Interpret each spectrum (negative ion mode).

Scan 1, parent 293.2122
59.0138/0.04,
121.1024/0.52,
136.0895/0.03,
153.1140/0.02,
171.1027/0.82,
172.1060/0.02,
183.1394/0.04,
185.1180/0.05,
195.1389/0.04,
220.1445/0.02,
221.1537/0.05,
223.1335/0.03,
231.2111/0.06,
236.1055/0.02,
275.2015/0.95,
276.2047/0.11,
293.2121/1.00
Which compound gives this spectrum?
[M-H]- of FA 18:3;O, C18H30O3; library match, given at the level the spectrum supports. Energy setting: 27.5.
Fragment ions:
  59.0138 = C2H3O2-
  121.1024 = C9H13-
  171.1027 = C9H15O3-
  185.1180 = C10H17O3-
  275.2015 = C18H27O2-
  293.2121 = C18H29O3- (precursor)

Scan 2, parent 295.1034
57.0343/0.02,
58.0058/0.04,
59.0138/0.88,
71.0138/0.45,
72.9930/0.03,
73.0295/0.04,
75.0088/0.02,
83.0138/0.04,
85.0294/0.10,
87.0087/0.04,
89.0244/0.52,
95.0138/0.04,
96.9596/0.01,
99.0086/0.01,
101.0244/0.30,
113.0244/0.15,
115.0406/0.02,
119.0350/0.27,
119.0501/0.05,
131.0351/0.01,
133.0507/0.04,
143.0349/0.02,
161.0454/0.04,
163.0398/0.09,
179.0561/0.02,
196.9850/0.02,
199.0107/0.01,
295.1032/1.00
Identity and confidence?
Likely formula C11H20O9 ([M-H]-, ion C11H19O9-). Confidence 0.99. Energy setting: 27.5.
Fragment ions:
  59.0138 = C2H3O2-
  71.0138 = C3H3O2-
  83.0138 = C4H3O2-
  85.0294 = C4H5O2-
  89.0244 = C3H5O3-
  95.0138 = C5H3O2-
  101.0244 = C4H5O3-
  113.0244 = C5H5O3-
  119.0350 = C4H7O4-
  119.0501 = C8H7O-
  133.0507 = C5H9O4-
  161.0454 = C6H9O5-
  163.0398 = C9H7O3-
  295.1032 = C11H19O9- (precursor)

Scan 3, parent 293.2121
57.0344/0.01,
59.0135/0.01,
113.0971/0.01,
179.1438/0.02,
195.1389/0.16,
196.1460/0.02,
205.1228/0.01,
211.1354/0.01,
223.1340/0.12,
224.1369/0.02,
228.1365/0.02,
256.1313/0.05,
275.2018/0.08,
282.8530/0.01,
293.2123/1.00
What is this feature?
[M-H]- of FA 18:3;O, C18H30O3; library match, given at the level the spectrum supports. Energy setting: 27.5.
Fragment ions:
  59.0135 = C2H3O2-
  179.1438 = C12H19O-
  195.1389 = C12H19O2-
  223.1340 = C13H19O3-
  275.2018 = C18H27O2-
  293.2123 = C18H29O3- (precursor)

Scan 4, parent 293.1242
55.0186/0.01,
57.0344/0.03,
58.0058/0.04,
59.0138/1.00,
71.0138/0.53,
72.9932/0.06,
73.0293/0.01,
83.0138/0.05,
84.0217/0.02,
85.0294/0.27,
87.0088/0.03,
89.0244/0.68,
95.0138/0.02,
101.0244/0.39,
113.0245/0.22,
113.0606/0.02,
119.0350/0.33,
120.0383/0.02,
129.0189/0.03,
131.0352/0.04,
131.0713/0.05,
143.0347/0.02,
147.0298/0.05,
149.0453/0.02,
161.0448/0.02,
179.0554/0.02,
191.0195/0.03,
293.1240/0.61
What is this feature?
Likely formula C12H22O8 ([M-H]-, ion C12H21O8-). Confidence 0.98. Energy setting: 27.5.
Fragment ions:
  59.0138 = C2H3O2-
  71.0138 = C3H3O2-
  72.9932 = C2HO3-
  83.0138 = C4H3O2-
  85.0294 = C4H5O2-
  89.0244 = C3H5O3-
  101.0244 = C4H5O3-
  113.0245 = C5H5O3-
  119.0350 = C4H7O4-
  131.0352 = C5H7O4-
  131.0713 = C6H11O3-
  147.0298 = C5H7O5-
  293.1240 = C12H21O8- (precursor)

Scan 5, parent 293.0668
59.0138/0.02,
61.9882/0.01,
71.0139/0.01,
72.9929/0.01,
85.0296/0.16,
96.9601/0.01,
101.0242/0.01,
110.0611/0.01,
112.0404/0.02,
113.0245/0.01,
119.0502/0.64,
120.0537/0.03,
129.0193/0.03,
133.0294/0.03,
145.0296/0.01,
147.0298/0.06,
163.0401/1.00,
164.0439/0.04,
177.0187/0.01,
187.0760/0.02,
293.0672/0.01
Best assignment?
Likely formula C14H14O7 ([M-H]-, ion C14H13O7-). Likely class: Cinnamic acids and derivatives. Confidence 0.95. Energy setting: 27.5.
Structure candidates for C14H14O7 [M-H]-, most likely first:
  0.20 O=C(O)CCC(OC(=O)C=Cc1ccc(O)cc1)C(=O)O (in silico)
  0.80 not listed
Fragment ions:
  85.0296 = C4H5O2-
  119.0502 = C8H7O-
  147.0298 = C5H7O5-
  163.0401 = C9H7O3-
  293.0672 = C14H13O7- (precursor)

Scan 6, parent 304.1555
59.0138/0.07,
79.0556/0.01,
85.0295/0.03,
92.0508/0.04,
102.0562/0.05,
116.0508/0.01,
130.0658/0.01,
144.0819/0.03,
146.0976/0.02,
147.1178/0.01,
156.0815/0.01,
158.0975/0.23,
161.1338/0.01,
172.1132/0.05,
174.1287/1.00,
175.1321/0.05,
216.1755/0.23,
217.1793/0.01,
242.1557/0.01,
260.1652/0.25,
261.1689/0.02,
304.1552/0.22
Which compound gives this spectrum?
Likely formula C17H23NO4 ([M-H]-, ion C17H22NO4-). Confidence 0.99. Energy setting: 27.5.
Fragment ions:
  59.0138 = C2H3O2-
  92.0508 = C6H6N-
  102.0562 = C4H8NO2-
  158.0975 = C11H12N-
  172.1132 = C12H14N-
  174.1287 = C12H16N-
  216.1755 = C15H22N-
  260.1652 = C16H22NO2-
  304.1552 = C17H22NO4- (precursor)

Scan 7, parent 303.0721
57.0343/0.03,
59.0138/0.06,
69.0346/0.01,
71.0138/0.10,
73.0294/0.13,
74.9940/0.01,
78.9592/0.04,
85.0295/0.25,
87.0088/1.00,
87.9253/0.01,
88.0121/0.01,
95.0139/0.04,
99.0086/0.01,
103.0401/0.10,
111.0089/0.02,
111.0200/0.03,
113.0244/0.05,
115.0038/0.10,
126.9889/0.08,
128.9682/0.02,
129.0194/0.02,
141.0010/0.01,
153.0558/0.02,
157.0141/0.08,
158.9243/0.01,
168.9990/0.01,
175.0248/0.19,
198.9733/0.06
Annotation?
Composition C12H15O9-; not identified further. Confidence 0.94. Energy setting: 27.5.
Fragment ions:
  59.0138 = C2H3O2-
  71.0138 = C3H3O2-
  73.0294 = C3H5O2-
  85.0295 = C4H5O2-
  87.0088 = C3H3O3-
  95.0139 = C5H3O2-
  103.0401 = C4H7O3-
  113.0244 = C5H5O3-
  115.0038 = C4H3O4-
  126.9889 = CH3O7-
  157.0141 = C6H5O5-
  175.0248 = C6H7O6-

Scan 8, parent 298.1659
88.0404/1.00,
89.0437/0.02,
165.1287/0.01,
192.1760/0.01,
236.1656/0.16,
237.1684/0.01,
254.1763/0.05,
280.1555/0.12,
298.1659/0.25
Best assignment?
Likely formula C15H25NO5 ([M-H]-, ion C15H24NO5-). Likely class: Carboxylic acids and derivatives. Confidence 0.99. Energy setting: 27.5.
Structure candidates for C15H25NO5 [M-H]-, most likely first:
  0.13 CC(NC(=O)CCCCCCCC1CCC(=O)O1)C(=O)O (in silico)
  0.87 not listed
Fragment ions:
  88.0404 = C3H6NO2-
  236.1656 = C14H22NO2-
  254.1763 = C14H24NO3-
  280.1555 = C15H22NO4-
  298.1659 = C15H24NO5- (precursor)

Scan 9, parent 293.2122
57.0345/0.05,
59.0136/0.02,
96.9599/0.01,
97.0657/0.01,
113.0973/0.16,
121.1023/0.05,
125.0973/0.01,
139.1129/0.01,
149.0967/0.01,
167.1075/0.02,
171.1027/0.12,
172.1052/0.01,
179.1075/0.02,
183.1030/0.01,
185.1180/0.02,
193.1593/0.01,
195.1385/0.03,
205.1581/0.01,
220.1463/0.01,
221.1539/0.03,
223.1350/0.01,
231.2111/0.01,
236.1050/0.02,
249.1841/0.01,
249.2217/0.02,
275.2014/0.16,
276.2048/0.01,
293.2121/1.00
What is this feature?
Composition C18H29O3-; not identified further. Confidence 1.00. Energy setting: 27.5.
Fragment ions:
  57.0345 = C3H5O-
  59.0136 = C2H3O2-
  97.0657 = C6H9O-
  113.0973 = C7H13O-
  121.1023 = C9H13-
  125.0973 = C8H13O-
  139.1129 = C9H15O-
  167.1075 = C10H15O2-
  171.1027 = C9H15O3-
  179.1075 = C11H15O2-
  183.1030 = C10H15O3-
  185.1180 = C10H17O3-
  193.1593 = C13H21O-
  195.1385 = C12H19O2-
  223.1350 = C13H19O3-
  275.2014 = C18H27O2-
  293.2121 = C18H29O3- (precursor)

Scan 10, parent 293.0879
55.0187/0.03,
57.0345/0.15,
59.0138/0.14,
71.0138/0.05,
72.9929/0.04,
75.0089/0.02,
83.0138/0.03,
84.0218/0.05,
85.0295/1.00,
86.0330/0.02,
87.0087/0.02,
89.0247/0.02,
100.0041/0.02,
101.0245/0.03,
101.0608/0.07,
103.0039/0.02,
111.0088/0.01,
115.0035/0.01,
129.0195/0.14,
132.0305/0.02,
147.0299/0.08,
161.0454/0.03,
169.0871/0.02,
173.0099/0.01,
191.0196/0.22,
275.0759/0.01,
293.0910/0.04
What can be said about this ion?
Likely formula C11H18O9 ([M-H]-, ion C11H17O9-). Confidence 0.99. Energy setting: 27.5.
Fragment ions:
  57.0345 = C3H5O-
  59.0138 = C2H3O2-
  71.0138 = C3H3O2-
  85.0295 = C4H5O2-
  101.0608 = C5H9O2-
  129.0195 = C5H5O4-
  147.0299 = C5H7O5-
  191.0196 = C6H7O7-
  293.0910 = C11H17O9- (precursor)

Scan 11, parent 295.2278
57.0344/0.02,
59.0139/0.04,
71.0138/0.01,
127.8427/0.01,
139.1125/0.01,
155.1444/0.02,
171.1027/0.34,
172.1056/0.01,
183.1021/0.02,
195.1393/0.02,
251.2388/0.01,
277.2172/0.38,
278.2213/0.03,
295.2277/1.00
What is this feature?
FA 18:2;O, C18H32O3, [M-H]- (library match). Energy setting: 27.5.
Fragment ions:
  59.0139 = C2H3O2-
  171.1027 = C9H15O3-
  277.2172 = C18H29O2-
  295.2277 = C18H31O3- (precursor)

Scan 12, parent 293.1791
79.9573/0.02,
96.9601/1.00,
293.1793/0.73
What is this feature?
Likely formula C14H30O4S ([M-H]-, ion C14H29O4S-). Confidence 0.98. Energy setting: 27.5.
Structure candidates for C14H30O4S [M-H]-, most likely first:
  0.30 Myristyl sulfate, CCCCCCCCCCCCCCOS(=O)(=O)O
  0.14 sodium-tetradecyl-sulfate, CCCCC(CC)CCC(CC(C)C)OS(=O)(=O)O
  0.56 not listed
Fragment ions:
  96.9601 = HO4S-
  293.1793 = C14H29O4S- (precursor)

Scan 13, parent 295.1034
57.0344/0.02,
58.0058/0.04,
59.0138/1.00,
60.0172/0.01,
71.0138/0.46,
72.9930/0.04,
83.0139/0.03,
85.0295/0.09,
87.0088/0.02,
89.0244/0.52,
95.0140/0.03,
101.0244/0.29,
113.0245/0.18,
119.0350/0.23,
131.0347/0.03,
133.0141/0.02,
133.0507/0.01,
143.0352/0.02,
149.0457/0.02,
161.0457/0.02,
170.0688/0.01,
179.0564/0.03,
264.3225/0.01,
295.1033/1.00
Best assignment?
Likely formula C11H20O9 ([M-H]-, ion C11H19O9-). Confidence 0.99. Energy setting: 27.5.
Fragment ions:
  59.0138 = C2H3O2-
  71.0138 = C3H3O2-
  85.0295 = C4H5O2-
  89.0244 = C3H5O3-
  101.0244 = C4H5O3-
  113.0245 = C5H5O3-
  119.0350 = C4H7O4-
  295.1033 = C11H19O9- (precursor)

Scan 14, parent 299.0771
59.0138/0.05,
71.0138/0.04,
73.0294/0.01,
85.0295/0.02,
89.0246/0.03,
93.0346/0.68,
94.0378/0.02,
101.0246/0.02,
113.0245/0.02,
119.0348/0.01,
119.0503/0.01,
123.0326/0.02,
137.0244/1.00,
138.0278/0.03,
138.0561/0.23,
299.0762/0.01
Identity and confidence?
Likely formula C13H16O8 ([M-H]-, ion C13H15O8-). Confidence 0.98. Energy setting: 27.5.
Structure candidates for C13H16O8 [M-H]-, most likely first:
  0.15 Benzoic acid + 1O, O-Hex, O=C(O)c1ccc(OC2OC(CO)C(O)C(O)C2O)cc1
  0.85 not listed
Fragment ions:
  59.0138 = C2H3O2-
  71.0138 = C3H3O2-
  93.0346 = C6H5O-
  137.0244 = C7H5O3-
  299.0762 = C13H15O8- (precursor)

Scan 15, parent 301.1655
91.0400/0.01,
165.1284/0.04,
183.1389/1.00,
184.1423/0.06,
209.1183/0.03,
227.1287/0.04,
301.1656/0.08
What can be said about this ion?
Likely formula C15H26O6 ([M-H]-, ion C15H25O6-). Confidence 0.99. Energy setting: 27.5.
Fragment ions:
  165.1284 = C11H17O-
  183.1389 = C11H19O2-
  227.1287 = C12H19O4-
  301.1656 = C15H25O6- (precursor)

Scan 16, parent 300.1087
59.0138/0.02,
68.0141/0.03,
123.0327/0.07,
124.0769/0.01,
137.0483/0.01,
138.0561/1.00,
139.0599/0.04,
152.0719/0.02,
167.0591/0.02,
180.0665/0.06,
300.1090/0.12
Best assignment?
Likely formula C13H19NO7 ([M-H]-, ion C13H18NO7-). Confidence 0.99. Energy setting: 27.5.
Structure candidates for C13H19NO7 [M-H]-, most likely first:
  0.33 CCC1=C(C)C(=O)N(C2OC(CO)C(O)C(O)C2O)C1=O
  0.67 not listed
Fragment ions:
  138.0561 = C7H8NO2-
  180.0665 = C9H10NO3-
  300.1090 = C13H18NO7- (precursor)

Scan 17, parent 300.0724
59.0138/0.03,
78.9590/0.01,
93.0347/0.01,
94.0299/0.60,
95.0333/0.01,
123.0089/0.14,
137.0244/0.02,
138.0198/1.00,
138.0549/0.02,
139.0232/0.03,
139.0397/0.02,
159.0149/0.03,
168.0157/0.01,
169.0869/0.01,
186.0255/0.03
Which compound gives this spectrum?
Likely formula C12H15NO8 ([M-H]-, ion C12H14NO8-). Confidence 0.98. Energy setting: 27.5.
Fragment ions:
  94.0299 = C5H4NO-
  138.0198 = C6H4NO3-

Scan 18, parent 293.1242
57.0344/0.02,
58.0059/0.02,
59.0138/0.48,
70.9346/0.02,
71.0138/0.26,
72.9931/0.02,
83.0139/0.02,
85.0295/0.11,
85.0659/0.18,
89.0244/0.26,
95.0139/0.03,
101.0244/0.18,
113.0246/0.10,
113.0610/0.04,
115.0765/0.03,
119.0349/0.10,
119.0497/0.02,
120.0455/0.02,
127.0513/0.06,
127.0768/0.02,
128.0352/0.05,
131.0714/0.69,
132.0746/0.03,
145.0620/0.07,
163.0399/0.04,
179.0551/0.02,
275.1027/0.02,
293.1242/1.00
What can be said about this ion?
Composition C12H21O8-; not identified further. Confidence 1.00. Energy setting: 27.5.
Fragment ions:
  59.0138 = C2H3O2-
  71.0138 = C3H3O2-
  85.0295 = C4H5O2-
  85.0659 = C5H9O-
  89.0244 = C3H5O3-
  101.0244 = C4H5O3-
  113.0246 = C5H5O3-
  113.0610 = C6H9O2-
  115.0765 = C6H11O2-
  119.0349 = C4H7O4-
  131.0714 = C6H11O3-
  163.0399 = C9H7O3-
  293.1242 = C12H21O8- (precursor)

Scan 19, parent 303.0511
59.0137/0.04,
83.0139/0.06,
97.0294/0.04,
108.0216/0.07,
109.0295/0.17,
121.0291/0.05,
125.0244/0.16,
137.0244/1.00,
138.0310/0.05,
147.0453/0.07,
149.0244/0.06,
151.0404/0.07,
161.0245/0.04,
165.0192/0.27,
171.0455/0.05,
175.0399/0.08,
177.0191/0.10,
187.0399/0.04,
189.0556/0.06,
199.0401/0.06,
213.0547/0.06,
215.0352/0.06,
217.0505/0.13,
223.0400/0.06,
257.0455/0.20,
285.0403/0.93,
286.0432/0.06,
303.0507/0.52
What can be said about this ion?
Composition C15H11O7-; not identified further. Confidence 1.00. Energy setting: 27.5.
Fragment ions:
  83.0139 = C4H3O2-
  109.0295 = C6H5O2-
  121.0291 = C7H5O2-
  125.0244 = C6H5O3-
  137.0244 = C7H5O3-
  147.0453 = C9H7O2-
  149.0244 = C8H5O3-
  151.0404 = C8H7O3-
  165.0192 = C8H5O4-
  171.0455 = C11H7O2-
  175.0399 = C10H7O3-
  177.0191 = C9H5O4-
  187.0399 = C11H7O3-
  189.0556 = C11H9O3-
  199.0401 = C12H7O3-
  215.0352 = C12H7O4-
  217.0505 = C12H9O4-
  257.0455 = C14H9O5-
  285.0403 = C15H9O6-
  303.0507 = C15H11O7- (precursor)

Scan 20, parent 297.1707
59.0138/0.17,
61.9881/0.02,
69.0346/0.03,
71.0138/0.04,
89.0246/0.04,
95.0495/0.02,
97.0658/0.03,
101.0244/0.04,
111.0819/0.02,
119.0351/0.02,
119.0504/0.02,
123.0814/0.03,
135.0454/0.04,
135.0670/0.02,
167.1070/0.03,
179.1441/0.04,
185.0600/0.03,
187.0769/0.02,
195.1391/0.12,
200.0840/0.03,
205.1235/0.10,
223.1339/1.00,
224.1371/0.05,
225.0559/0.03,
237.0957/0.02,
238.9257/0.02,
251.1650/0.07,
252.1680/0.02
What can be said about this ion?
Composition C16H25O5-; not identified further. Confidence 0.98. Energy setting: 27.5.
Fragment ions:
  59.0138 = C2H3O2-
  89.0246 = C3H5O3-
  135.0454 = C8H7O2-
  179.1441 = C12H19O-
  195.1391 = C12H19O2-
  205.1235 = C13H17O2-
  223.1339 = C13H19O3-
  251.1650 = C15H23O3-

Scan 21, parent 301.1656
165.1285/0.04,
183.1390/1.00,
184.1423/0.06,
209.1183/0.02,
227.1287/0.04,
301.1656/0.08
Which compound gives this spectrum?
Likely formula C15H26O6 ([M-H]-, ion C15H25O6-). Confidence 0.99. Energy setting: 27.5.
Fragment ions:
  183.1390 = C11H19O2-
  227.1287 = C12H19O4-
  301.1656 = C15H25O6- (precursor)

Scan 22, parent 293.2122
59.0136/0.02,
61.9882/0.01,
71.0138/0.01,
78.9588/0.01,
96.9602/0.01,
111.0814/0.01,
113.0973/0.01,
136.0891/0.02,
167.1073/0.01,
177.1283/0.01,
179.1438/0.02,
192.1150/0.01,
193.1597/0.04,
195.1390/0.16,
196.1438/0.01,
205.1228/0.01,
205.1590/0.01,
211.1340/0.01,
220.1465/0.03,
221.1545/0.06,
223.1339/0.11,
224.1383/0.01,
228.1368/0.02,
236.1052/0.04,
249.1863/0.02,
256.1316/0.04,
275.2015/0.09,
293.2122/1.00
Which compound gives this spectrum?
C18H30O3, [M-H]-: FA 18:3;O or an isomer (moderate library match). Energy setting: 27.5.
Fragment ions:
  111.0814 = C7H11O-
  113.0973 = C7H13O-
  136.0891 = C9H12O-•
  167.1073 = C10H15O2-
  177.1283 = C12H17O-
  179.1438 = C12H19O-
  193.1597 = C13H21O-
  195.1390 = C12H19O2-
  205.1228 = C13H17O2-
  220.1465 = C14H20O2-•
  221.1545 = C14H21O2-
  223.1339 = C13H19O3-
  249.1863 = C16H25O2-
  275.2015 = C18H27O2-
  293.2122 = C18H29O3- (precursor)

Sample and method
Organism listed for the study: Saraca dives
Acquired on: Q Exactive
Data set: Reference metabolome of Saraca dives, several tissues, redundant spectra removed
